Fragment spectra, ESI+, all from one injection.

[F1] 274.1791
106.0637:0.020|107.0861:0.061 C8H11+|135.1176:0.060 C10H15+|144.0819:0.035|149.0617:0.048|158.0993:0.080|159.1055:0.023|170.0970:0.095 C12H12N+|171.1019:0.033|172.0748:0.059 C11H10NO+|172.1129:0.046 C12H14N+|184.0792:0.043|184.1121:0.216 C13H14N+|185.1154:0.044|186.0936:0.037|186.1263:0.163 C13H16N+|187.1001:0.047|198.0910:0.155|198.1244:0.059|199.0974:0.057|199.1359:0.130|200.1077:0.036|200.1437:0.181 C14H18N+|201.1458:0.024|212.1067:0.128 C14H14NO+|213.1557:0.024|214.1195:0.044|226.1289:0.043|227.1280:0.053|228.1756:1.000 C16H22N+|229.1786:0.207|230.1841:0.030|256.1678:0.321 C17H22NO+|257.1704:0.080
Annotation?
Likely formula C17H23NO2 ([M+H]+, ion C17H24NO2+). Confidence 0.81. Retention time: 4.5 min.

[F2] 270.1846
150.0918:0.051 C9H12NO+|151.0990:0.016|164.1102:0.008|198.0921:0.008|212.1088:0.021|226.1226:0.022 C15H16NO+|227.1307:0.014|228.1372:0.010|240.1387:0.398 C16H18NO+|241.1411:0.091|242.1485:0.021|254.1550:0.015|268.1692:0.011|270.1844:1.000 C18H24NO+ (precursor)
Annotation?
The ion is C18H24NO+. Confidence 0.99. Retention time: 4.8 min.

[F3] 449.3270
107.0861:0.145 C8H11+|109.1019:0.089 C8H13+|121.1012:0.105 C9H13+|133.1012:0.132 C10H13+|143.0844:0.097 C11H11+|145.1004:0.194 C11H13+|147.1185:0.177|157.1015:0.093 C12H13+|159.1196:0.211|161.1321:0.131 C12H17+|171.1177:0.218 C13H15+|173.1338:0.134 C13H17+|185.1338:0.160 C14H17+|187.1485:0.115 C14H19+|197.1346:0.160|199.1466:0.137 C15H19+|201.1641:0.108 C15H21+|211.1458:0.257 C16H19+|213.1645:0.186 C16H21+|225.1603:0.151|239.1808:0.166 C18H23+|251.1785:0.130|252.1865:0.091|253.1949:0.885|254.1980:0.148|255.2105:0.424 C19H27+|256.2148:0.104|271.2061:0.402 C19H27O+|283.2426:0.225 C21H31+|341.2454:0.090|377.2817:0.127 C27H37O+|395.2936:1.000 C27H39O2+|396.2998:0.245|413.3090:0.247|414.3002:0.091|447.2664:0.100
Which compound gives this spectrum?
Best ion formula, uncertain: C27H45O5+. Confidence 0.88. Retention time: 5.0 min.

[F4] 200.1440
143.0735:0.047|157.0897:0.078|158.0638:0.027|158.0930:0.027|170.0969:0.662 C12H12N+|171.1042:0.433|172.1076:0.072|175.0647:0.053|184.1148:0.029|200.1433:1.000 C14H18N+ (precursor)
Best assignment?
Likely formula C14H17N ([M+H]+, ion C14H18N+). Confidence 0.98. Retention time: 4.9 min.

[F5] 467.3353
107.0865:0.084 C8H11+|113.0607:0.083 C6H9O2+|119.0864:0.076 C9H11+|121.1026:0.081 C9H13+|143.0845:0.092 C11H11+|145.1020:0.213 C11H13+|147.1175:0.153 C11H15+|157.1027:0.112|159.1187:0.201|161.1330:0.136 C12H17+|169.1013:0.090 C13H13+|171.1170:0.124 C13H15+|173.1320:0.152 C13H17+|185.1328:0.101 C14H17+|187.1476:0.110 C14H19+|197.1323:0.109 C15H17+|199.1481:0.151 C15H19+|201.1655:0.154|211.1485:0.259 C16H19+|213.1633:0.211 C16H21+|225.1612:0.123 C17H21+|227.1809:0.127 C17H23+|239.1799:0.081 C18H23+|253.1941:0.728 C19H25+|254.1996:0.172|255.2104:0.589 C19H27+|256.2147:0.112|271.2043:0.281|283.2409:0.438|284.2456:0.113|287.2000:0.118|313.2176:0.074|395.2929:1.000 C27H39O2+|396.2947:0.317|413.3034:0.214 C27H41O3+|414.3034:0.095
What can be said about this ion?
Likely formula C27H46O6 ([M+H]+, ion C27H47O6+). Confidence 0.97. Retention time: 5.0 min.
Possible structures for C27H46O6 [M+H]+ (probability): CC(CCC(O)C(C)C1CCC2C3C(O)CC4CC(O)CCC4(C)C3CC(O)C12C)C(=O)O, p=0.15 | CC(CCC(O)C(C)C1C(O)CC2C3C(O)CC4CC(O)CCC4(C)C3CCC21C)C(=O)O, p=0.11 | CC(CCC(O)C(C)C1CC(O)C2C3C(O)CC4CC(O)CCC4(C)C3CCC12C)C(=O)O, p=0.05 | CC(CCC(O)C(C)C(=O)O)C1C(O)CC2C3C(O)CC4CC(O)CCC4(C)C3CCC21C, p=0.03 | CC(CCC(O)C(C)C(=O)O)C1CCC2C3C(O)CC4CC(O)CCC4(C)C3CC(O)C12C, p=0.03 | something else, p=0.63

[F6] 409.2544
109.0712:0.007|111.0834:0.006|119.0834:0.007|145.1025:0.006|159.1082:0.006|163.0793:0.007|189.0961:0.006|297.2221:0.010|321.1961:0.009|335.2234:0.010|359.2165:0.044|360.2206:0.015|377.2292:0.178 C20H34NaO5+|378.2338:0.045|389.2264:0.021|391.2443:0.289 C21H36NaO5+|392.2477:0.055|393.2561:0.012|407.2407:0.086|409.2540:1.000 C21H38NaO6+ (precursor)
Best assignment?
Likely formula C21H38O6 ([M+Na]+, ion C21H38NaO6+). Confidence 0.97. Retention time: 4.4 min.
Possible structures for C21H38O6 [M+Na]+ (probability): COC(=O)C(C)C1CCC(C)(O)C(O)CCC(C)=CCCC(C)(O)C(O)C1, p=0.06 | 3-methoxy Prostaglandin F1-alpha, CCCCCC(O)C=CC1C(O)CC(O)C1CCCCC(CC(=O)O)OC, p=0.05 | something else, p=0.89

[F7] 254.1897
196.1111:0.026|210.1287:0.055 C15H16N+|224.1432:0.672 C16H18N+|225.1476:0.154|226.1559:0.034|254.1893:1.000 C18H24N+ (precursor)
What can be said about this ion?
The ion is C18H24N+. Confidence 1.00. Retention time: 3.7 min.

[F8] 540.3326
95.0870:0.080|126.0235:0.346|133.1005:0.107 C10H13+|135.1179:0.082|145.1016:0.322 C11H13+|146.1052:0.072|147.1191:0.134 C8H19S+|157.1040:0.083 C9H17S+|159.1179:0.312 C12H15+|161.1343:0.107 C9H21S+|171.1187:0.165 C10H19S+|173.1333:0.206 C13H17+|187.1495:0.131|197.1336:0.194 C15H17+|199.1479:0.160 C15H19+|201.1638:0.101 C15H21+|213.1634:0.291 C16H21+|215.1818:0.083 C13H27S+|225.1631:0.112 C17H21+|227.1806:0.278|241.1947:0.231 C18H25+|248.0984:0.073|250.1093:0.283|251.1778:0.092 C19H23+|253.1970:0.371|255.2111:0.301 C19H27+|269.1891:0.118 C19H25O+|281.2244:0.109|361.2886:0.101|379.2974:0.583 C27H39O+|380.3024:0.146|397.3086:0.073|502.2930:0.082|504.3113:1.000 C29H46NO4S+|505.3165:0.317|506.3122:0.104
Best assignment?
Level 3: related to the [M+H-H2O]+ ion of Taurocholic acid, CC(CCC(O)=NCCS(=O)(=O)O)C1CCC2C3C(O)CC4CC(O)CCC4(C)C3CC(O)C12C, with +C3H6 (+42.0470 Da). That gives C29H50NO6S+. The formula is firmer than the structure. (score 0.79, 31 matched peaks). Retention time: 4.7 min.

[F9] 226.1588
168.0826:0.008|170.0968:0.007|181.0920:0.008|182.0971:0.019 C13H12N+|183.1028:0.032|196.1150:0.048|197.1196:0.007|198.1266:0.027 C14H16N+|199.1302:0.008|208.1098:0.007|210.1271:0.327 C15H16N+|211.1349:0.210|212.1403:0.026|224.1449:0.008|226.1585:1.000 C16H20N+ (precursor)
Annotation?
The ion is C16H20N+. Confidence 0.99. Retention time: 3.3 min.

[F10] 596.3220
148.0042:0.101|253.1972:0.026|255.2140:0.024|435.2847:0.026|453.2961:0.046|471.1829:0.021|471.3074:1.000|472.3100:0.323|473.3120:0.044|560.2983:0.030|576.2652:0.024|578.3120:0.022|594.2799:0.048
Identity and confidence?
Likely formula C29H51NO8S ([M+Na]+, ion C29H51NNaO8S+). Likely class: Steroids and steroid derivatives. Confidence 0.99. Retention time: 4.3 min.
Possible structures for C29H51NO8S [M+Na]+ (probability): CC(CCC(O)C(C)C1C(O)CC2C3C(O)CC4CC(O)CCC4(C)C3CCC21C)C(=O)NCCS(=O)(=O)O (in silico), p=0.07 | CC(CCC(O)C(C)C1CCC2C3C(O)CC4CC(O)CCC4(C)C3CC(O)C12C)C(=O)NCCS(=O)(=O)O (in silico), p=0.04 | CC(CCCC(C)C1CC(O)C2C3CC(O)C4(O)CC(O)CCC4(C)C3CCC12C)C(=O)NCCS(=O)(=O)O, p=0.04 | something else, p=0.85

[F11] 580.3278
148.0043:1.000 C2H7NNaO3S+|149.0063:0.037|150.0010:0.057|379.2984:0.041|380.3018:0.023 C19H42NO6+|400.2909:0.029|401.2824:0.050|418.1988:0.024|437.3033:0.027|455.3095:0.145 C27H44NaO4+|456.3120:0.034|504.3086:0.043|505.3146:0.027|506.3165:0.022 C25H48NO7S+|526.2932:0.749|527.2973:0.249|528.2985:0.076|544.3046:0.227|545.3094:0.078|546.3098:0.029|560.2765:0.022|562.3143:0.133 C29H49NNaO6S+|563.3176:0.056|578.2842:0.058|580.3263:0.056 C29H51NNaO7S+ (precursor)
Which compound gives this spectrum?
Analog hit: Taurocholic acid | CC(CCC(O)=NCCS(=O)(=O)O)C1CCC2C3C(O)CC4CC(O)CCC4(C)C3CC(O)C12C | [M+Na]+ | delta +42.0470 | +C3H6. So [M+Na]+ of C29H51NO7S. Treat the relationship as a lead only. Retention time: 4.8 min.

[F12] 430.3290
107.0887:0.221|145.1014:0.493 C11H13+|147.1136:0.154|157.0986:0.232|159.1168:0.363 C12H15+|161.1320:0.204 C12H17+|173.1321:0.287 C13H17+|183.1145:0.162|185.1353:0.170|187.1522:0.169|197.1367:0.166|198.1279:0.346 C14H16N+|199.1514:0.261|200.1430:0.413 C14H18N+|201.1637:0.234 C15H21+|211.1483:0.133 C16H19+|213.1638:0.254 C16H21+|214.1174:0.199|215.1360:0.132|223.1304:0.249 C13H19O3+|225.1588:0.178|250.1624:0.198|251.1786:0.229|252.1771:0.302|253.1950:0.470 C19H25+|254.1928:0.157|255.2120:0.485 C19H27+|269.1860:0.194|270.1390:0.199|270.1851:0.785 C18H24NO+|271.2018:0.176|367.2937:0.174|377.2769:0.186|395.2948:1.000 C27H39O2+|396.2927:0.215 C26H38NO2+|413.3016:0.203 C27H41O3+
What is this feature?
Best ion formula, uncertain: C27H44NO3+. Confidence 0.81. Retention time: 5.0 min.

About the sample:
Source given for the study: animalia
Mass spectrometer: maXis
Preparation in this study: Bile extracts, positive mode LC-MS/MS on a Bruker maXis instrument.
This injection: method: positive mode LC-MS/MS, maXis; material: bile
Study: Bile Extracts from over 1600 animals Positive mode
Keywords: Bile Acids, Animals, Bile Salts
Repository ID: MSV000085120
